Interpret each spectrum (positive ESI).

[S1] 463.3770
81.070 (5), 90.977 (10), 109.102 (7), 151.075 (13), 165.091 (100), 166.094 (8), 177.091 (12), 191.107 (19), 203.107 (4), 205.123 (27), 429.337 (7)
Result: Likely formula C29H50O4 ([M+H]+, ion C29H51O4+). Likely class: Prenol lipids. Retention time: 6.4 min.
Possible structures for C29H50O4 [M+H]+ (probability): 30% Cc1c(C)c2c(c(C)c1O)CCC(C)(CCCC(C)CCCC(C)(O)CCCC(C)(C)O)O2; 6% Cc1c(C)c2c(c(C)c1O)CCC(C)(CCCC(C)CC(O)CC(C)CCCC(C)(C)O)O2; 6% CC1=C(C)C(=O)C(CCC(C)(O)CCCC(C)CCCC(C)CCCC(C)CO)=C(C)C1=O; 58% none of these
Peaks: 429.337 = C28H45O3+ (loss of CH6O); 205.123 = C13H17O2+; 203.107 = C13H15O2+; 191.107 = C12H15O2+; 177.091 = C11H13O2+; 165.091 = C10H13O2+; 151.075 = C9H11O2+; 109.102 = C8H13+; 81.070 = C6H9+

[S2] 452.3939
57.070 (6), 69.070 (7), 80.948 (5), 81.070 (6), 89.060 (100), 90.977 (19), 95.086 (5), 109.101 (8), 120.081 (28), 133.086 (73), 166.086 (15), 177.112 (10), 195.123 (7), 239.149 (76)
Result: Ion formula C24H54NO6+; adduct and structure open. Likely class: Organooxygen compounds. Retention time: 6.8 min.
Peaks: 239.149 = C10H23O6+; 195.123 = C8H19O5+; 109.101 = C8H13+; 95.086 = C7H11+; 81.070 = C6H9+; 69.070 = C5H9+; 57.070 = C4H9+

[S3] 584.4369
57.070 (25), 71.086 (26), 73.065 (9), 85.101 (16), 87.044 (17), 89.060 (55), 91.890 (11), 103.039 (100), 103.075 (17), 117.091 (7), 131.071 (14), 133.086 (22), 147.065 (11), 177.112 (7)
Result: Likely formula C29H58O10 ([M+NH4]+, ion C29H62NO10+). Retention time: 6.3 min.
Possible structures for C29H58O10 [M+NH4]+ (probability): 50% CCCCCCCCCCCCCOCCOCCOCCOCCOCCOCCOCCOCC(=O)O; 50% none of these
Peaks: 177.112 = C8H17O4+; 147.065 = C6H11O4+; 133.086 = C6H13O3+; 131.071 = C6H11O3+; 117.091 = C6H13O2+; 103.075 = C5H11O2+; 103.039 = C4H7O3+; 89.060 = C4H9O2+; 87.044 = C4H7O2+; 85.101 = C6H13+; 73.065 = C4H9O+; 71.086 = C5H11+; 57.070 = C4H9+

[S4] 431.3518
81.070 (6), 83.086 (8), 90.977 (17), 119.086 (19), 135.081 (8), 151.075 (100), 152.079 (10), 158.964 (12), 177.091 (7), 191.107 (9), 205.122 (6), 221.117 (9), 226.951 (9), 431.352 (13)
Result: Ion formula C28H47O3+; adduct and structure open. Retention time: 6.2 min.
Peaks: 431.352 = precursor; 221.117 = C13H17O3+; 205.122 = C13H17O2+; 191.107 = C12H15O2+; 177.091 = C11H13O2+; 151.075 = C9H11O2+; 135.081 = C9H11O+; 119.086 = C9H11+; 83.086 = C6H11+; 81.070 = C6H9+

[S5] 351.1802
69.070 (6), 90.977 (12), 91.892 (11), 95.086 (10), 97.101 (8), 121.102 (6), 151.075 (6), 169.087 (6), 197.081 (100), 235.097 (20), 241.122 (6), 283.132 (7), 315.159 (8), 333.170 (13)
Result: Likely formula C19H26O6 ([M+H]+, ion C19H27O6+). Retention time: 4.8 min.
Peaks: 333.170 = C19H25O5+ (loss of H2O); 315.159 = C19H23O4+ (loss of 2 H2O); 241.122 = C16H17O2+; 235.097 = C13H15O4+; 197.081 = C10H13O4+; 169.087 = C9H13O3+; 151.075 = C9H11O2+; 121.102 = C9H13+; 97.101 = C7H13+; 95.086 = C7H11+; 69.070 = C5H9+

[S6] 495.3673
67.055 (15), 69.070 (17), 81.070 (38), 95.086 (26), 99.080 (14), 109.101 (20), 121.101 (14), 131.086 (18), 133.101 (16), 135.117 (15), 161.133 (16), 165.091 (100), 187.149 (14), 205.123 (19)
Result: Likely formula C29H50O6 ([M+H]+, ion C29H51O6+). Retention time: 4.8 min.
Peaks: 205.123 = C13H17O2+; 187.149 = C14H19+; 165.091 = C10H13O2+; 161.133 = C12H17+; 135.117 = C10H15+; 133.101 = C10H13+; 131.086 = C10H11+; 121.101 = C9H13+; 109.101 = C8H13+; 99.080 = C6H11O+; 95.086 = C7H11+; 81.070 = C6H9+; 69.070 = C5H9+; 67.055 = C5H7+

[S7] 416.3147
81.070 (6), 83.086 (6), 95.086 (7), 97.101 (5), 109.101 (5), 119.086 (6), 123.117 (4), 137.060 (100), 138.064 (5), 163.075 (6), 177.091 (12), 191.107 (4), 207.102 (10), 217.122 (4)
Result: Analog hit: FA 18:2 amide of benzylamine | [M+H]+ | delta +46.0055 | +CH2O2. (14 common, 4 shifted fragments) So [M+H]+ of C26H41NO3. Treat the relationship as a lead only. Retention time: 5.9 min.
Peaks: 163.075 = C10H11O2+; 137.060 = C8H9O2+; 123.117 = C9H15+; 109.101 = C8H13+; 97.101 = C7H13+; 95.086 = C7H11+; 83.086 = C6H11+; 81.070 = C6H9+

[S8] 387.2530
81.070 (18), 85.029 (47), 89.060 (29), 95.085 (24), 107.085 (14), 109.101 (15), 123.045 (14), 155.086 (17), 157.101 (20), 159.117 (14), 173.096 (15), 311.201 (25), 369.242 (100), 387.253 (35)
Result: Ion formula C24H35O4+; adduct and structure open. Retention time: 4.5 min.
Peaks: 387.253 = precursor; 369.242 = C24H33O3+ (loss of H2O); 311.201 = C21H27O2+ (loss of C3H8O2); 173.096 = C12H13O+; 159.117 = C12H15+; 157.101 = C12H13+; 155.086 = C12H11+; 123.045 = C7H7O2+; 109.101 = C8H13+; 107.085 = C8H11+; 95.085 = C7H11+; 85.029 = C4H5O2+; 81.070 = C6H9+

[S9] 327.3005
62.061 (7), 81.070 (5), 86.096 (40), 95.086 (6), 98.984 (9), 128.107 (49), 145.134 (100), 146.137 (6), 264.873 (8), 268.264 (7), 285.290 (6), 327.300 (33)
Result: Likely formula C19H38N2O2 ([M+H]+, ion C19H39N2O2+). Retention time: 5.1 min.
Possible structures for C19H38N2O2 [M+H]+ (probability): 20% CCCCCCCCCCCC(=O)NCCCCCNC(C)=O (in silico); 80% none of these
Peaks: 327.300 = precursor; 285.290 = C17H37N2O+ (loss of C2H2O); 268.264 = C17H34NO+ (loss of C2H5NO); 145.134 = C7H17N2O+; 128.107 = C7H14NO+; 95.086 = C7H11+; 86.096 = C5H12N+; 81.070 = C6H9+; 62.061 = C2H8NO+

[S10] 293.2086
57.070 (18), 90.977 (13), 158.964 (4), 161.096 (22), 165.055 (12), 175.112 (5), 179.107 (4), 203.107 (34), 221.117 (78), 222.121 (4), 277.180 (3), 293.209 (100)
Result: No annotation. Retention time: 5.5 min.

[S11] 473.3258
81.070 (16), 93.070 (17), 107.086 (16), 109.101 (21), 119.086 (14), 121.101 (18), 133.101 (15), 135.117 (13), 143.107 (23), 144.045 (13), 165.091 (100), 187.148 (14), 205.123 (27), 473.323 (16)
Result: Ion formula C29H45O5+; adduct and structure open. Likely class: Prenol lipids. Retention time: 4.5 min.
Peaks: 473.323 = precursor; 205.123 = C13H17O2+; 187.148 = C14H19+; 165.091 = C10H13O2+; 143.107 = C8H15O2+; 135.117 = C10H15+; 133.101 = C10H13+; 121.101 = C9H13+; 119.086 = C9H11+; 109.101 = C8H13+; 107.086 = C8H11+; 93.070 = C7H9+; 81.070 = C6H9+

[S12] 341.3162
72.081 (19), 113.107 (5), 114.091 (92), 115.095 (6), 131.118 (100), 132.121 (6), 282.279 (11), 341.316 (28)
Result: Likely formula C20H40N2O2 ([M+H]+, ion C20H41N2O2+). Retention time: 5.5 min.
Possible structures for C20H40N2O2 [M+H]+ (probability): 9% N-Acetyl-Myristoyl-Putrescine, CCCCCCCCCCCCCC(=O)NCCCCNC(C)=O (in silico); 91% none of these
Peaks: 341.316 = precursor; 282.279 = C18H36NO+ (loss of C2H5NO); 131.118 = C6H15N2O+; 114.091 = C6H12NO+; 113.107 = C6H13N2+; 72.081 = C4H10N+

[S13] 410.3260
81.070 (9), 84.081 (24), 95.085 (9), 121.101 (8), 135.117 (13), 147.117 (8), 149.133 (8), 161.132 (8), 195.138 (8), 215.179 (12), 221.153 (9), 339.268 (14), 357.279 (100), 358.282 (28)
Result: Ion formula C24H44NO4+; adduct and structure open. Likely class: Steroids and steroid derivatives. Retention time: 4.9 min.
Peaks: 357.279 = C24H37O2+ (loss of 2 H2O + NH3); 339.268 = C24H35O+ (loss of H9NO3); 221.153 = C14H21O2+; 215.179 = C16H23+; 195.138 = C12H19O2+; 161.132 = C12H17+; 149.133 = C11H17+; 147.117 = C11H15+; 135.117 = C10H15+; 121.101 = C9H13+; 95.085 = C7H11+; 81.070 = C6H9+

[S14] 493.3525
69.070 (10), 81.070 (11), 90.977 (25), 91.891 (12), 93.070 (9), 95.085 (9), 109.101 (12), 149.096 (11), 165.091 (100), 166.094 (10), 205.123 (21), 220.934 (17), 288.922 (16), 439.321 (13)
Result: Likely formula C29H48O6 ([M+H]+, ion C29H49O6+). Retention time: 5.4 min.
Peaks: 439.321 = C29H43O3+ (loss of 3 H2O); 205.123 = C13H17O2+; 165.091 = C10H13O2+; 149.096 = C10H13O+; 109.101 = C8H13+; 95.085 = C7H11+; 93.070 = C7H9+; 81.070 = C6H9+; 69.070 = C5H9+

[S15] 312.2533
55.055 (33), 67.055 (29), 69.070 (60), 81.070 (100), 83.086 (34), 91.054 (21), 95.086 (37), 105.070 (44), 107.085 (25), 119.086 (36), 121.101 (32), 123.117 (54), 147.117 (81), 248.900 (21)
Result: Ion formula C18H34NO3+; adduct and structure open. Retention time: 5.5 min.
Peaks: 147.117 = C11H15+; 123.117 = C9H15+; 121.101 = C9H13+; 119.086 = C9H11+; 107.085 = C8H11+; 105.070 = C8H9+; 95.086 = C7H11+; 91.054 = C7H7+; 83.086 = C6H11+; 81.070 = C6H9+; 69.070 = C5H9+; 67.055 = C5H7+; 55.055 = C4H7+

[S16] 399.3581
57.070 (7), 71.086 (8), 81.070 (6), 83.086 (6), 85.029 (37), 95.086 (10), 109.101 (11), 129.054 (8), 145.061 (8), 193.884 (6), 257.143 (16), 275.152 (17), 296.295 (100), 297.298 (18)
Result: Likely formula C23H46N2O3 ([M+H]+, ion C23H47N2O3+). Likely class: Carboxylic acids and derivatives. Retention time: 5.2 min.
Possible structures for C23H46N2O3 [M+H]+ (probability): 46% pendecamaine, CCCCCCCCCCCCCCCC(=O)NCCC[N+](C)(C)CC(=O)[O-]; 54% none of these
Peaks: 296.295 = C19H38NO+; 145.061 = C5H9N2O3+; 129.054 = C6H9O3+; 109.101 = C8H13+; 95.086 = C7H11+; 85.029 = C4H5O2+; 83.086 = C6H11+; 81.070 = C6H9+; 71.086 = C5H11+; 57.070 = C4H9+

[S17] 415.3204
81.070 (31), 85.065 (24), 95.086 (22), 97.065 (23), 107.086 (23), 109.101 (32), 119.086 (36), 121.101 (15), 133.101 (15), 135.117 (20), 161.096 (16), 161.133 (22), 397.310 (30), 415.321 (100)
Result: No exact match. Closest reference: cholestan-6-oxo-3,5-diol (LMST01010126), CC(C)CCCC(C)C1CCC2C3CC(=O)C4(O)CC(O)CCC4(C)C3CCC12C ([M+H-H2O]+ 401.3414), shifted by +13.9793 (+O -H2). 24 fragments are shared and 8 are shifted. That gives C27H43O3+. The link is tentative. Retention time: 5.3 min.
Peaks: 415.321 = precursor; 397.310 = C27H41O2+ (loss of H2O); 161.133 = C12H17+; 161.096 = C11H13O+; 135.117 = C10H15+; 133.101 = C10H13+; 121.101 = C9H13+; 119.086 = C9H11+; 109.101 = C8H13+; 107.086 = C8H11+; 97.065 = C6H9O+; 95.086 = C7H11+; 85.065 = C5H9O+; 81.070 = C6H9+

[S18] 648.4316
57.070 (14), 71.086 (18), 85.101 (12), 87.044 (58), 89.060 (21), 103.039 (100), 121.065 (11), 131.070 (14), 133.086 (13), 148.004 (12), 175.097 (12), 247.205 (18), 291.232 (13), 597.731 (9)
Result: Likely formula C33H58O11 ([M+NH4]+, ion C33H62NO11+). Retention time: 5.8 min.
Possible structures for C33H58O11 [M+NH4]+ (probability): 11% CCCCCCCCCc1ccc(OCCOCCOCCOCCOCCOCCOCCOCCOCC(=O)O)cc1 (in silico); 5% CCC(C)CCC(CC)c1ccc(OCCOCCOCCOCCOCCOCCOCCOCCOCC(=O)O)cc1; 84% none of these
Peaks: 291.232 = C19H31O2+; 247.205 = C17H27O+; 175.097 = C8H15O4+; 133.086 = C6H13O3+; 131.070 = C6H11O3+; 121.065 = C8H9O+; 103.039 = C4H7O3+; 89.060 = C4H9O2+; 87.044 = C4H7O2+; 85.101 = C6H13+; 71.086 = C5H11+; 57.070 = C4H9+

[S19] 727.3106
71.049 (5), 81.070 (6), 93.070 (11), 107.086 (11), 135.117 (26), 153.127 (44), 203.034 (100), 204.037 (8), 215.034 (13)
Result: Ion formula C42H47O11+; adduct and structure open. Retention time: 6.1 min.
Peaks: 215.034 = C12H7O4+; 203.034 = C11H7O4+; 153.127 = C10H17O+; 135.117 = C10H15+; 107.086 = C8H11+; 93.070 = C7H9+; 81.070 = C6H9+; 71.049 = C4H7O+

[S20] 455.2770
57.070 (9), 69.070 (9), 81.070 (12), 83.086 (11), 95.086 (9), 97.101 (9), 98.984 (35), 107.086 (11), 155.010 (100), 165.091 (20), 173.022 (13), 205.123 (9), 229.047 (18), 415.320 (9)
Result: Likely formula C26H40O5 ([M+Na]+, ion C26H40NaO5+). Another ion of the same compound would help confirm this. Retention time: 5.5 min.
Peaks: 229.047 = C11H10NaO4+; 205.123 = C13H17O2+; 173.022 = C8H6NaO3+; 165.091 = C10H13O2+; 107.086 = C8H11+; 97.101 = C7H13+; 95.086 = C7H11+; 83.086 = C6H11+; 81.070 = C6H9+; 69.070 = C5H9+; 57.070 = C4H9+

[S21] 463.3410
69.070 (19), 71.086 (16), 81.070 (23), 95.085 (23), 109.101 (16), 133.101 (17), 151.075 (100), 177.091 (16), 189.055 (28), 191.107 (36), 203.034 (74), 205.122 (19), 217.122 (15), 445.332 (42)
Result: Ion formula probably C28H47O5+. Retention time: 5.0 min.
Peaks: 445.332 = C28H45O4+ (loss of H2O); 217.122 = C14H17O2+; 205.122 = C13H17O2+; 191.107 = C12H15O2+; 189.055 = C11H9O3+; 177.091 = C11H13O2+; 151.075 = C9H11O2+; 133.101 = C10H13+; 109.101 = C8H13+; 95.085 = C7H11+; 81.070 = C6H9+; 71.086 = C5H11+; 69.070 = C5H9+

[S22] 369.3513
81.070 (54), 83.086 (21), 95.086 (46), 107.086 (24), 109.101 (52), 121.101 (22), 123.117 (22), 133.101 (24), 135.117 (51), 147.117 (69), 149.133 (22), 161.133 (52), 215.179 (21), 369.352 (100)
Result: Ion formula C27H45+; adduct and structure open. Retention time: 7.7 min.
Peaks: 369.352 = precursor; 215.179 = C16H23+; 161.133 = C12H17+; 149.133 = C11H17+; 147.117 = C11H15+; 135.117 = C10H15+; 133.101 = C10H13+; 123.117 = C9H15+; 121.101 = C9H13+; 109.101 = C8H13+; 107.086 = C8H11+; 95.086 = C7H11+; 83.086 = C6H11+; 81.070 = C6H9+

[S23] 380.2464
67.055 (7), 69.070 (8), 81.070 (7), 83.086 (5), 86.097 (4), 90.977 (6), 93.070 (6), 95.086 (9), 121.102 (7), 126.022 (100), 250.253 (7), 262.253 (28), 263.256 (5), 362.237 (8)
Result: Likely formula C18H37NO5S ([M+H]+, ion C18H38NO5S+). Retention time: 5.2 min.
Possible structures for C18H37NO5S [M+H]+ (probability): 22% 2-(16-hydroxyhexadecanoylamino)ethanesulfonic acid, O=C(CCCCCCCCCCCCCCCO)NCCS(=O)(=O)O; 6% CCCCCCC(O)CCCCCCCCC(=O)NCCS(=O)(=O)O (in silico); 4% CCCCCCCCCCCCCC(O)CC(=O)NCCS(=O)(=O)O (in silico); 68% none of these
Peaks: 362.237 = C18H36NO4S+ (loss of H2O); 250.253 = C17H32N+; 126.022 = C2H8NO3S+; 121.102 = C9H13+; 95.086 = C7H11+; 93.070 = C7H9+; 86.097 = C5H12N+; 83.086 = C6H11+; 81.070 = C6H9+; 69.070 = C5H9+; 67.055 = C5H7+

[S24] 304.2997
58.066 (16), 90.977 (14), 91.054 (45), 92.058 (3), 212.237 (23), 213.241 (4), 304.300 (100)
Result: Benzododecinium, CCCCCCCCCCCC[N+](C)(C)Cc1ccccc1 or a close isomer (C21H38N, [M]+). Likely class: Benzene and substituted derivatives. Retention time: 5.1 min.
Possible structures for C21H38N [M]+ (probability): 94% Benzododecinium, CCCCCCCCCCCC[N+](C)(C)Cc1ccccc1; 6% none of these
Peaks: 304.300 = precursor; 212.237 = C14H30N+ (loss of C7H8); 91.054 = C7H7+; 58.066 = C3H8N+

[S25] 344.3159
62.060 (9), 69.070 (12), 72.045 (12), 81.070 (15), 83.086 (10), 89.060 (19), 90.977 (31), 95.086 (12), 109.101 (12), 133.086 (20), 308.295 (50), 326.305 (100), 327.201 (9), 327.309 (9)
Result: Likely formula C20H41NO3 ([M+H]+, ion C20H42NO3+). Retention time: 5.2 min.
Peaks: 326.305 = C20H40NO2+ (loss of H2O); 308.295 = C20H38NO+ (loss of 2 H2O); 109.101 = C8H13+; 95.086 = C7H11+; 83.086 = C6H11+; 81.070 = C6H9+; 72.045 = C3H6NO+; 69.070 = C5H9+; 62.060 = C2H8NO+

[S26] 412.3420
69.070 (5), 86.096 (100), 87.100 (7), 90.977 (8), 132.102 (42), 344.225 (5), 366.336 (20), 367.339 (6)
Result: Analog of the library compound (CCCCCCCCCCCCCCC(=O)NC(CC(C)C)C(=O)O); mass difference +56.0262, +C3H4O. 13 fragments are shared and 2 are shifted. So [M+H]+ of C24H45NO4. The link is tentative. Retention time: 6.1 min.
Peaks: 366.336 = C23H44NO2+ (loss of CH2O2); 132.102 = C6H14NO2+; 86.096 = C5H12N+; 69.070 = C5H9+

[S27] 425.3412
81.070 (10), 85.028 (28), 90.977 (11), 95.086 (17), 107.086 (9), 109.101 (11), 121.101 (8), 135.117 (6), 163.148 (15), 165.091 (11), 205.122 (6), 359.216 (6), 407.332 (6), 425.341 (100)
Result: Ion formula probably C29H45O2+. Retention time: 5.4 min.
Peaks: 425.341 = precursor; 407.332 = C29H43O+ (loss of H2O); 205.122 = C13H17O2+; 165.091 = C10H13O2+; 163.148 = C12H19+; 135.117 = C10H15+; 121.101 = C9H13+; 109.101 = C8H13+; 107.086 = C8H11+; 95.086 = C7H11+; 85.028 = C4H5O2+; 81.070 = C6H9+

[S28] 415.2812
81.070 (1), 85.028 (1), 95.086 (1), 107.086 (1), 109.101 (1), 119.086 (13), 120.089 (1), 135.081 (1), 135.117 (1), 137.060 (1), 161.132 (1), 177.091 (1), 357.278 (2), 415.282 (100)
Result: Ion formula probably C24H40NaO4+. Retention time: 4.9 min.
Peaks: 415.282 = precursor; 357.278 = C24H37O2+ (loss of H3NaO2); 177.091 = C11H13O2+; 161.132 = C12H17+; 137.060 = C8H9O2+; 135.117 = C10H15+; 135.081 = C9H11O+; 119.086 = C9H11+; 109.101 = C8H13+; 107.086 = C8H11+; 95.086 = C7H11+; 85.028 = C4H5O2+; 81.070 = C6H9+

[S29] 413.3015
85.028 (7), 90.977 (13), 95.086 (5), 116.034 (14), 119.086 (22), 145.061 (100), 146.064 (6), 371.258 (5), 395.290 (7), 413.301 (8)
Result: Ion formula C22H41N2O5+; adduct and structure open. Another ion of the same compound would help confirm this. Retention time: 5.4 min.
Peaks: 413.301 = precursor; 395.290 = C22H39N2O4+ (loss of H2O); 145.061 = C5H9N2O3+; 119.086 = C9H11+; 116.034 = C4H6NO3+; 95.086 = C7H11+; 85.028 = C4H5O2+

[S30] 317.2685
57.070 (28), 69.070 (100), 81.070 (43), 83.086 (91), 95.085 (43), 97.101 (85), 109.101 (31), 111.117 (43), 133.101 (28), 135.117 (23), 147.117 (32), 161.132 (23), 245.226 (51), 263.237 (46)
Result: Likely formula C18H36O4 ([M+H]+, ion C18H37O4+). Retention time: 4.7 min.
Peaks: 263.237 = C18H31O+ (loss of 3 H2O); 245.226 = C18H29+ (loss of H8O4); 161.132 = C12H17+; 147.117 = C11H15+; 135.117 = C10H15+; 133.101 = C10H13+; 111.117 = C8H15+; 109.101 = C8H13+; 97.101 = C7H13+; 95.085 = C7H11+; 83.086 = C6H11+; 81.070 = C6H9+; 69.070 = C5H9+; 57.070 = C4H9+

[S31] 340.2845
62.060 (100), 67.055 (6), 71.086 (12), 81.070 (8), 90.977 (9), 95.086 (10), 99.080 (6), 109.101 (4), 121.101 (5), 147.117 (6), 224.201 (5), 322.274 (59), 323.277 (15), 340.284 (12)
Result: Ion formula C20H38NO3+; adduct and structure open. Retention time: 5.1 min.
Peaks: 340.284 = precursor; 322.274 = C20H36NO2+ (loss of H2O); 224.201 = C14H26NO+; 147.117 = C11H15+; 121.101 = C9H13+; 109.101 = C8H13+; 99.080 = C6H11O+; 95.086 = C7H11+; 81.070 = C6H9+; 71.086 = C5H11+; 67.055 = C5H7+; 62.060 = C2H8NO+

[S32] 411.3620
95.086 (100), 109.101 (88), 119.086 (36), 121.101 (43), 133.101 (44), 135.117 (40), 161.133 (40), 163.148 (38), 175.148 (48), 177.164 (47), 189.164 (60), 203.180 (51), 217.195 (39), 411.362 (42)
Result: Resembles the [M+H-H2O]+ spectrum of Beta-Boswellic acid (CC1CCC2(C)CCC3(C)C(=CCC4C5(C)CCC(O)C(C)(C(=O)O)C5CCC43C)C2C1C, m/z 439.3571); the precursor differs by -CO. (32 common, 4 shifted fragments) Ion formula C29H47O+. The link is tentative. Retention time: 6.8 min.
Peaks: 411.362 = precursor; 217.195 = C16H25+; 203.180 = C15H23+; 189.164 = C14H21+; 177.164 = C13H21+; 175.148 = C13H19+; 163.148 = C12H19+; 161.133 = C12H17+; 135.117 = C10H15+; 133.101 = C10H13+; 121.101 = C9H13+; 119.086 = C9H11+; 109.101 = C8H13+; 95.086 = C7H11+

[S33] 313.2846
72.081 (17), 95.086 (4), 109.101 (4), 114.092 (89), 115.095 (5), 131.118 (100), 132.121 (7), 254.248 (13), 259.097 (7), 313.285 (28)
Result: Ion formula C18H37N2O2+; adduct and structure open. Retention time: 5.0 min.
Peaks: 313.285 = precursor; 254.248 = C16H32NO+ (loss of C2H5NO); 131.118 = C6H15N2O+; 114.092 = C6H12NO+; 109.101 = C8H13+; 95.086 = C7H11+; 72.081 = C4H10N+

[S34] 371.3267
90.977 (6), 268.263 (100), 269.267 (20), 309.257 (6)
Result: Ion formula C21H43N2O3+; adduct and structure open. Retention time: 4.7 min.
Peaks: 268.263 = C17H34NO+

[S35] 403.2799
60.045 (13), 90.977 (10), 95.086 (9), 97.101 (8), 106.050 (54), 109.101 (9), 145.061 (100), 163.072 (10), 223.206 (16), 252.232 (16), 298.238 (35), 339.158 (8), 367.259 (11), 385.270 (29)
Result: Likely formula C20H38N2O6 ([M+H]+, ion C20H39N2O6+). Retention time: 4.9 min.
Possible structures for C20H38N2O6 [M+H]+ (probability): 12% CC(C)CCCCCCCCCC(O)CC(=O)NCC(=O)NC(CO)C(=O)O (in silico); 6% CCCCCCCCCCCCC(O)CC(=O)NCC(=O)NC(CO)C(=O)O (in silico); 82% none of these
Peaks: 385.270 = C20H37N2O5+ (loss of H2O); 367.259 = C20H35N2O4+ (loss of 2 H2O); 298.238 = C17H32NO3+; 252.232 = C16H30NO+; 223.206 = C15H27O+; 163.072 = C5H11N2O4+; 145.061 = C5H9N2O3+; 109.101 = C8H13+; 106.050 = C3H8NO3+; 97.101 = C7H13+; 95.086 = C7H11+; 60.045 = C2H6NO+

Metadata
Sample origin: Homo sapiens
Instrument: Q Exactive
Preparation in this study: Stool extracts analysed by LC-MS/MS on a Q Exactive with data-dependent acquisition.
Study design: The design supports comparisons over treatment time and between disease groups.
Run details: clinical group: Crohn's disease; time: week 2; material: feces
Project: Untargeted Metabolomics Samples UCSD
Tags: untargeted metabolomics, LCMS
